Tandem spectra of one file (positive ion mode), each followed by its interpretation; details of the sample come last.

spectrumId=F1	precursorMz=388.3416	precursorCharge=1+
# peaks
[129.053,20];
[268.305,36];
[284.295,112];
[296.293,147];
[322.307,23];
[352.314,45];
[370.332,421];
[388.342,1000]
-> Likely formula C22H45NO4 ([M+H]+, ion C22H46NO4+). Observed at 2.7 min.
Peak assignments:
m/z 284.295 C18H38NO+
m/z 296.293 C19H38NO+ loss of C3H8O3
m/z 370.332 C22H44NO3+ loss of H2O
m/z 388.342 precursor

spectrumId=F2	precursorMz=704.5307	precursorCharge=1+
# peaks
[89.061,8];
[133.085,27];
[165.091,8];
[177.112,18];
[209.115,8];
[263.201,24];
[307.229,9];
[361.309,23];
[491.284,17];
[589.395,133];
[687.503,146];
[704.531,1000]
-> Likely formula C38H70O10 ([M+NH4]+, ion C38H74NO10+). Observed at 2.8 min.
Peak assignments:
m/z 165.091 C10H13O2+
m/z 263.201 C17H27O2+
m/z 361.309 C24H41O2+
m/z 491.284 C24H43O10+
m/z 589.395 C31H57O10+
m/z 687.503 C38H71O10+ loss of NH3
m/z 704.531 precursor

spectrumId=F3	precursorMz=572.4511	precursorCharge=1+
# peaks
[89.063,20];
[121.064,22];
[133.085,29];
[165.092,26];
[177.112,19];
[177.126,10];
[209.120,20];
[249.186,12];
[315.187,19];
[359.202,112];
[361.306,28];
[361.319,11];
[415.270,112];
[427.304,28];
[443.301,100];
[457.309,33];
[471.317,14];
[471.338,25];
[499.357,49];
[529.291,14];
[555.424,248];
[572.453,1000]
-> Likely formula C32H58O7 ([M+NH4]+, ion C32H62NO7+). Class: Benzene and substituted derivatives. Observed at 2.9 min.
Ranked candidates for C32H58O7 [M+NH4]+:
CCCCCCOCCOCCOCCOCCOCCOCCOc1ccc(C(C)(C)CC(C)(C)C)cc1 (in silico): 0.18
not listed: 0.82
Peak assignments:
m/z 249.186 C16H25O2+
m/z 415.270 C22H39O7+
m/z 427.304 C24H43O6+
m/z 443.301 C24H43O7+
m/z 555.424 C32H59O7+ loss of NH3
m/z 572.453 precursor

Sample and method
Run type: pooled QC
Method: positive mode
Project: Metabolomics Workbench ST000671 - GNPS - LCR/HCR rat mitochondrial study
MassIVE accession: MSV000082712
